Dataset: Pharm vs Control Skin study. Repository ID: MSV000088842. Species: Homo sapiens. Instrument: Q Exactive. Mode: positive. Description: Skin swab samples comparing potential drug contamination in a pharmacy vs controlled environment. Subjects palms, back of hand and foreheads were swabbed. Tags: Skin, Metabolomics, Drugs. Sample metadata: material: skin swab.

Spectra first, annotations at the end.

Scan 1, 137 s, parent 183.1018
183.1018: 40.2 = precursor, 165.0914: 83.3 = C10H13O2+ (loss of H2O), 165.0555: 6.7, 155.1066: 17.6 = C9H15O2+ (loss of CO), 155.0707: 12.7 = C8H11O3+ (loss of C2H4), 155.0346: 6.5, 147.0806: 42.1 = C10H11O+ (loss of 2 H2O), 141.0919: 7.3 = C8H13O2+ (loss of C2H2O), 140.0471: 13.0 = C7H8O3+•, 137.0963: 71.9 = C9H13O+ (loss of CH2O2)
137.0600: 43.8 = C8H9O2+ (loss of C2H6O), 133.0649: 10.9 = C9H9O+ (loss of CH6O2), 133.0287: 22.1, 127.0756: 12.6 = C7H11O2+ (loss of C3H4O), 125.0599: 94.5 = C7H9O2+ (loss of C3H6O), 123.0806: 100.0 = C8H11O+ (loss of C2H4O2), 123.0442: 51.6 = C7H7O2+ (loss of C3H8O), 119.0857: 57.6 = C9H11+ (loss of CH2O2 + H2O), 113.9642: 8.0, 111.0808: 7.0 = C7H11O+ (loss of C3H4O2)
109.1014: 24.8 = C8H13+ (loss of C2H2O3), 109.0651: 13.6 = C7H9O+ (loss of C3H6O2), 105.0702: 20.8 = C8H9+ (loss of C2H6O3), 101.0601: 9.2 = C5H9O2+ (loss of C5H6O), 99.0443: 54.0 = C5H7O2+ (loss of C5H8O), 97.0649: 43.3 = C6H9O+ (loss of C4H6O2), 95.0857: 54.8 = C7H11+ (loss of C3H4O3), 95.0493: 51.1 = C6H7O+ (loss of C4H8O2), 93.0701: 47.4 = C7H9+ (loss of C3H6O3), 91.0543: 13.2 = C7H7+ (loss of C3H8O3)
85.0651: 25.5 = C5H9O+ (loss of C5H6O2), 83.0497: 5.9 = C5H7O+, 81.0701: 21.5 = C6H9+, 79.0547: 8.4 = C6H7+, 71.0497: 16.4 = C4H7O+, 67.0546: 13.4 = C5H7+
Scan 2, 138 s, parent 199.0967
181.1227: 32.3, 181.0865: 81.1 = C10H13O3+ (loss of H2O), 163.1118: 19.0, 163.0753: 26.5 = C10H11O2+ (loss of 2 H2O), 155.0702: 25.4 = C8H11O3+ (loss of C2H4O), 153.0911: 38.8 = C9H13O2+ (loss of CH2O2), 140.0471: 100.0 = C7H8O3+•, 139.0755: 21.2 = C8H11O2+ (loss of C2H4O2), 139.0391: 9.8 = C7H7O3+ (loss of C3H8O), 137.0957: 8.6 = C9H13O+ (loss of CH2O3)
135.1169: 13.2, 135.0808: 48.9 = C9H11O+ (loss of CH2O2 + H2O), 125.0962: 11.5 = C8H13O+ (loss of C2H2O3), 125.0603: 13.2 = C7H9O2+ (loss of C3H6O2), 123.0443: 16.0 = C7H7O2+ (loss of C3H8O2), 121.1015: 10.6 = C9H13+ (loss of CH2O4), 121.0651: 12.0 = C8H9O+ (loss of C2H6O3), 119.0861: 12.0 = C9H11+ (loss of CH4O4), 113.0597: 19.6 = C6H9O2+ (loss of C4H6O2), 111.0803: 36.8 = C7H11O+ (loss of C3H4O3)
111.0442: 14.7 = C6H7O2+ (loss of C4H8O2), 109.1016: 13.0 = C8H13+ (loss of C2H2O4), 109.0650: 22.4 = C7H9O+ (loss of C3H6O3), 107.0857: 21.3 = C8H11+ (loss of C2H4O4), 107.0493: 8.0 = C7H7O+ (loss of C3H8O3), 99.0442: 18.2 = C5H7O2+, 97.0649: 24.2 = C6H9O+, 95.0855: 11.8 = C7H11+, 95.0493: 98.5 = C6H7O+, 93.0700: 45.4 = C7H9+
91.0543: 10.6 = C7H7+, 85.0286: 7.7 = C4H5O2+, 81.0702: 12.5 = C6H9+, 79.0545: 15.1 = C6H7+, 71.0496: 26.9 = C4H7O+, 67.0548: 7.4 = C5H7+
Scan 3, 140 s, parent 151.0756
151.0758: 10.3 = precursor, 133.0651: 3.0, 128.0190: 1.7, 123.0806: 100.0 = C8H11O+ (loss of CO), 109.1013: 1.4, 109.0649: 3.9, 107.0857: 1.6, 105.0700: 16.1 = C8H9+ (loss of CH2O2), 95.0857: 18.6 = C7H11+ (loss of C2O2), 95.0493: 3.8
93.0701: 3.9, 91.0542: 2.0, 85.0286: 1.1, 81.0703: 6.6 = C6H9+ (loss of C3H2O2), 79.0546: 7.1 = C6H7+ (loss of C3H4O2), 67.0546: 5.6 = C5H7+ (loss of C4H4O2), 55.0184: 1.5
Scan 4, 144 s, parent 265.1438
265.1437: 100.0 = precursor, 247.1332: 14.9 = C15H19O3+ (loss of H2O), 229.1226: 10.5 = C15H17O2+ (loss of 2 H2O), 211.1118: 10.5 = C15H15O+ (loss of 3 H2O), 201.1276: 8.4 = C14H17O+ (loss of CH2O2 + H2O), 199.1119: 7.9 = C14H15O+ (loss of CH6O3), 193.0861: 58.1 = C11H13O3+ (loss of C4H8O), 189.0912: 14.9 = C12H13O2+ (loss of C3H8O2), 187.1119: 18.0 = C13H15O+ (loss of C2H6O3), 183.1168: 5.8 = C14H15+ (loss of CH6O4)
175.0756: 41.3 = C11H11O2+ (loss of C4H10O2), 173.1327: 6.5 = C13H17+ (loss of C2H4O4), 172.0885: 5.6, 161.0964: 7.9 = C11H13O+, 159.1170: 22.4 = C12H15+, 159.0807: 21.3 = C11H11O+, 158.0729: 5.3, 157.1016: 6.0 = C12H13+, 155.1069: 9.6 = C9H15O2+, 149.0963: 4.7 = C10H13O+
147.0806: 30.6 = C10H11O+, 145.1014: 17.8 = C11H13+, 145.0650: 6.8 = C10H9O+, 143.0856: 4.8 = C11H11+, 135.0805: 5.9 = C9H11O+, 133.0649: 15.1 = C9H9O+, 131.0856: 12.7 = C10H11+, 121.1013: 5.9 = C9H13+, 121.0649: 6.3 = C8H9O+, 119.0856: 17.4 = C9H11+
111.0442: 49.7 = C6H7O2+, 109.0649: 5.8 = C7H9O+, 107.0856: 4.9 = C8H11+, 105.0700: 18.5 = C8H9+, 95.0492: 16.2 = C6H7O+, 93.0700: 8.8 = C7H9+
Scan 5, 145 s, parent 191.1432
191.1432: 28.3 = precursor, 173.1329: 36.8 = C13H17+ (loss of H2O), 173.0955: 7.3, 163.1113: 5.9 = C11H15O+ (loss of C2H4), 163.0758: 5.6, 158.1093: 5.7, 149.1332: 11.3 = C11H17+ (loss of C2H2O), 149.0964: 44.6 = C10H13O+ (loss of C3H6), 147.1171: 5.5 = C11H15+ (loss of C2H4O), 145.1013: 26.1 = C11H13+ (loss of C2H6O)
145.0657: 6.3, 135.0808: 11.6 = C9H11O+ (loss of C4H8), 133.1013: 100.0 = C10H13+ (loss of C3H6O), 131.0856: 58.5 = C10H11+ (loss of C3H8O), 131.0494: 16.0, 127.0745: 4.7, 123.0799: 4.4 = C8H11O+ (loss of C5H8), 121.1012: 11.6 = C9H13+ (loss of C4H6O), 119.0857: 38.9 = C9H11+ (loss of C4H8O), 117.0698: 5.4 = C9H9+ (loss of C4H10O)
109.0653: 5.5 = C7H9O+ (loss of C6H10), 107.0856: 30.2 = C8H11+ (loss of C5H8O), 105.0703: 28.2 = C8H9+ (loss of C5H10O), 103.0545: 8.7 = C8H7+ (loss of C5H12O), 95.0492: 10.9 = C6H7O+ (loss of C7H12), 93.0701: 8.9 = C7H9+ (loss of C6H10O), 91.0544: 8.5 = C7H7+, 81.0701: 7.7 = C6H9+, 79.0544: 3.8, 71.0496: 5.8 = C4H7O+
Scan 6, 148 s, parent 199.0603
181.0860: 5.7, 181.0497: 4.6 = C9H9O4+ (loss of H2O), 171.0766: 1.8, 167.1070: 4.1, 167.0346: 1.7 = C8H7O4+ (loss of CH4O), 163.1118: 1.6, 163.0759: 2.5, 155.0705: 19.7 = C8H11O3+ (loss of CO2), 153.0912: 12.0, 149.0965: 2.2
141.0546: 2.0, 140.0470: 100.0 = C7H8O3+•, 139.1122: 3.7, 139.0757: 2.5, 135.0808: 4.7, 125.0963: 13.2, 123.0806: 3.3, 123.0442: 14.5 = C7H7O2+ (loss of C2H4O3), 121.1012: 3.1, 115.0756: 1.7
111.0804: 2.0, 109.0650: 6.8, 107.0857: 6.1, 101.0348: 2.0, 97.0650: 2.4, 95.0856: 1.7, 95.0493: 24.8 = C6H7O+, 93.0701: 5.3, 85.0650: 21.0, 85.0285: 2.3
83.0493: 2.3, 81.0701: 3.2, 71.0495: 9.8, 67.0548: 2.2 = C5H7+, 55.0548: 1.7, 55.0184: 2.0 = C3H3O+
Scan 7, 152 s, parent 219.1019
219.1019: 100.0 = precursor, 201.0914: 36.5 = C13H13O2+ (loss of H2O), 191.1067: 9.8 = C12H15O2+ (loss of CO), 189.0913: 88.9 = C12H13O2+ (loss of CH2O), 187.0770: 3.1, 186.0675: 8.6, 183.1019: 7.9, 177.0910: 3.2, 175.0758: 11.1 = C11H11O2+ (loss of C2H4O), 174.0680: 37.5 = C11H10O2+•
173.0966: 7.8 = C12H13O+ (loss of CH2O2), 170.0735: 4.1, 169.0652: 10.7 = C12H9O+ (loss of CH6O2), 161.0965: 12.1 = C11H13O+ (loss of C2H2O2), 159.0810: 26.9 = C11H11O+ (loss of C2H4O2), 158.0732: 5.6, 157.0651: 14.6 = C11H9O+ (loss of C2H6O2), 151.0756: 60.7 = C9H11O2+ (loss of C4H4O), 143.0851: 3.6 = C11H11+ (loss of C2H4O3), 141.0919: 3.3
141.0700: 18.0 = C11H9+ (loss of C2H6O3), 133.1013: 4.7 = C10H13+ (loss of C3H2O3), 133.0650: 4.3 = C9H9O+ (loss of C4H6O2), 131.0859: 31.4 = C10H11+ (loss of C3H4O3), 131.0492: 3.2, 129.0702: 15.2 = C10H9+ (loss of C3H6O3), 125.0604: 2.8, 123.0807: 39.5 = C8H11O+ (loss of C5H4O2), 121.0733: 3.1, 109.0647: 3.5
105.0702: 7.5 = C8H9+, 95.0855: 6.0 = C7H11+, 93.0699: 3.4, 85.9518: 3.0, 81.0703: 3.1, 79.0543: 3.5
Scan 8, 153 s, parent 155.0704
155.0706: 10.5 = precursor, 140.0469: 27.0 = C7H8O3+•, 137.0963: 2.5, 127.0390: 3.3, 125.0233: 1.7, 123.0442: 71.4 = C7H7O2+ (loss of CH4O), 111.0804: 1.2, 111.0442: 1.7, 109.1014: 4.7, 109.0650: 3.4
105.0451: 2.9, 99.0443: 2.1, 97.0650: 3.3, 95.0856: 5.4, 95.0493: 100.0 = C6H7O+ (loss of C2H4O2), 93.0701: 1.7, 85.0651: 1.8, 85.0287: 2.0, 81.0702: 3.4, 81.0338: 1.7
77.0390: 2.5, 71.0496: 1.8, 67.0547: 7.8 = C5H7+ (loss of C3H4O3), 65.0391: 1.8, 55.0547: 1.2, 55.0185: 2.1, 53.0392: 5.1 = C4H5+
Scan 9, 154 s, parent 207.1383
207.1382: 66.0 = precursor, 189.1275: 36.2 = C13H17O+ (loss of H2O), 189.0919: 21.1, 179.1068: 9.0 = C11H15O2+ (loss of C2H4), 165.1274: 17.4 = C11H17O+ (loss of C2H2O), 163.0757: 100.0 = C10H11O2+ (loss of C3H8), 161.0962: 34.4 = C11H13O+ (loss of C2H6O), 161.0604: 11.4, 149.0964: 90.4 = C10H13O+ (loss of C3H6O), 147.1171: 18.4 = C11H15+ (loss of C2H4O2)
147.0807: 15.2 = C10H11O+ (loss of C3H8O), 145.1013: 7.8 = C11H13+ (loss of C2H6O2), 143.0857: 6.1 = C11H11+ (loss of C2H8O2), 137.0962: 14.3 = C9H13O+ (loss of C4H6O), 135.0805: 21.4 = C9H11O+ (loss of C4H8O), 133.1014: 11.3 = C10H13+ (loss of C3H6O2), 131.0858: 9.5 = C10H11+ (loss of C3H8O2), 123.1170: 6.8 = C9H15+ (loss of C4H4O2), 123.0806: 20.0 = C8H11O+ (loss of C5H8O), 121.1014: 11.9 = C9H13+ (loss of C4H6O2)
121.0651: 6.6 = C8H9O+ (loss of C5H10O), 119.0857: 21.0 = C9H11+ (loss of C4H8O2), 109.0650: 11.1 = C7H9O+ (loss of C6H10O), 107.0857: 32.3 = C8H11+, 107.0494: 6.5 = C7H7O+, 105.0701: 18.6 = C8H9+, 99.0440: 20.2 = C5H7O2+, 95.0855: 10.3 = C7H11+, 95.0493: 13.7 = C6H7O+, 93.0700: 8.4 = C7H9+
91.0544: 11.0 = C7H7+, 83.0494: 8.9 = C5H7O+, 81.0702: 8.1 = C6H9+, 79.0545: 8.0 = C6H7+, 71.0496: 17.0 = C4H7O+, 69.0339: 13.0 = C4H5O+
Scan 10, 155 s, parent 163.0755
163.0757: 100.0 = precursor, 145.1017: 6.3, 145.0650: 19.8 = C10H9O+ (loss of H2O), 139.9824: 2.0, 135.0809: 4.7 = C9H11O+ (loss of CO), 135.0448: 1.3 = C8H7O2+ (loss of C2H4), 131.0495: 24.9 = C9H7O+ (loss of CH4O), 121.1014: 1.8, 121.0647: 2.5 = C8H9O+ (loss of C2H2O), 117.0700: 4.4 = C9H9+ (loss of CH2O2)
117.0549: 1.2, 117.0385: 2.8, 115.0543: 4.5 = C9H7+ (loss of CH4O2), 107.0859: 4.0 = C8H11+ (loss of C2O2), 107.0494: 2.4 = C7H7O+ (loss of C3H4O), 105.0700: 2.4 = C8H9+ (loss of C2H2O2), 105.0336: 12.0 = C7H5O+ (loss of C3H6O), 103.0544: 8.3 = C8H7+ (loss of C2H4O2), 93.0699: 2.4 = C7H9+ (loss of C3H2O2), 91.0543: 2.4 = C7H7+ (loss of C3H4O2)
85.0286: 1.6 = C4H5O2+ (loss of C6H6), 84.9883: 0.9, 81.0701: 0.9, 73.0651: 2.9, 61.9351: 0.8, 56.9653: 0.8, 55.0548: 1.1 = C4H7+
Scan 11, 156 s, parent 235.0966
235.0972: 12.1 = precursor, 217.1434: 16.6, 217.1222: 20.4, 217.0861: 45.6 = C13H13O3+ (loss of H2O), 205.0861: 25.8 = C12H13O3+ (loss of CH2O), 203.0699: 13.4 = C12H11O3+ (loss of CH4O), 199.1129: 7.6, 190.0630: 23.9 = C11H10O3+•, 189.1269: 9.0, 175.1119: 20.4
173.0600: 100.0 = C11H9O2+ (loss of C2H6O2), 171.1170: 17.2, 167.8390: 7.2, 165.0912: 7.9 = C10H13O2+ (loss of C3H2O2), 161.0962: 8.1 = C11H13O+ (loss of C2H2O3), 161.0598: 16.9 = C10H9O2+ (loss of C3H6O2), 157.1013: 8.8 = C12H13+ (loss of CH2O4), 155.0605: 12.5, 147.1168: 11.4 = C11H15+ (loss of C2O4), 147.0813: 10.2 = C10H11O+ (loss of C3H4O3)
145.0650: 83.7 = C10H9O+ (loss of C3H6O3), 143.1072: 11.9, 125.0964: 29.4, 121.0650: 26.1 = C8H9O+, 117.0702: 26.1 = C9H9+, 109.0650: 15.0 = C7H9O+, 108.1030: 6.6, 107.0861: 17.7 = C8H11+, 107.0491: 9.0 = C7H7O+, 105.0700: 13.7 = C8H9+
97.1014: 24.8, 95.0492: 11.7 = C6H7O+, 93.0698: 7.8 = C7H9+, 81.0700: 11.2 = C6H9+, 79.0543: 8.5 = C6H7+, 55.0548: 13.9 = C4H7+
Scan 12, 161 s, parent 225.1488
225.1488: 14.0 = precursor, 207.1381: 62.8 = C13H19O2+ (loss of H2O), 207.1021: 41.4, 189.1276: 19.3 = C13H17O+ (loss of 2 H2O), 189.0918: 22.0, 179.1069: 76.2 = C11H15O2+ (loss of C2H6O), 167.1071: 25.4 = C10H15O2+ (loss of C3H6O), 165.1279: 15.6 = C11H17O+ (loss of C2H4O2), 165.0913: 17.9 = C10H13O2+ (loss of C3H8O), 161.1328: 16.1 = C12H17+ (loss of CH2O2 + H2O)
161.0965: 68.4 = C11H13O+ (loss of C2H8O2), 151.1121: 23.0 = C10H15O+ (loss of C3H6O2), 149.0963: 59.8 = C10H13O+ (loss of C3H8O2), 147.1171: 28.1 = C11H15+ (loss of C2H6O3), 147.0806: 30.3 = C10H11O+ (loss of C3H10O2), 137.0964: 28.0 = C9H13O+ (loss of C4H8O2), 133.1014: 28.1 = C10H13+ (loss of C3H8O3), 125.0964: 59.7 = C8H13O+, 123.0806: 34.6 = C8H11O+, 121.1013: 33.2 = C9H13+
119.0857: 45.4 = C9H11+, 111.0807: 27.4 = C7H11O+, 111.0444: 17.8 = C6H7O2+, 109.1015: 17.1 = C8H13+, 109.0650: 30.7 = C7H9O+, 107.0858: 34.2 = C8H11+, 105.0701: 22.5 = C8H9+, 101.0598: 22.1 = C5H9O2+, 99.0442: 100.0 = C5H7O2+, 97.0650: 24.7 = C6H9O+
95.0856: 18.2 = C7H11+, 95.0493: 28.9 = C6H7O+, 93.0699: 16.7 = C7H9+, 83.0494: 20.4 = C5H7O+, 81.0702: 18.2 = C6H9+, 71.0495: 23.3 = C4H7O+

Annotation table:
1 (183.1018): Ion formula C10H15O3+; adduct and structure open.
2 (199.0967): C10H15O4+; most likely C10H14O4 as [M+H]+. No structure assigned.
3 (151.0756): Ion formula C9H11O2+; adduct and structure open.
4 (265.1438): Ion formula C15H21O4+; adduct and structure open.
5 (191.1432): Ion formula C13H19O+; adduct and structure open. Estimated probability 1.00.
6 (199.0603): Tentative: Syringic acid (C9H10O5, [M+H]+), COc1cc(C(=O)O)cc(OC)c1O, or a close isomer. Belongs to Benzenoids / Benzene and substituted derivatives.
7 (219.1019): Ion formula C13H15O3+; adduct and structure open. Estimated probability 1.00.
8 (155.0704): Ion formula C8H11O3+; adduct and structure open.
9 (207.1383): Ion formula C13H19O2+; adduct and structure open.
10 (163.0755): Ion formula C10H11O2+; adduct and structure open. May be an in-source fragment.
11 (235.0966): Ion formula C13H15O4+; adduct and structure open.
12 (225.1488): C13H21O3+; most likely C13H20O3 as [M+H]+. No structure assigned. Estimated probability 0.88.
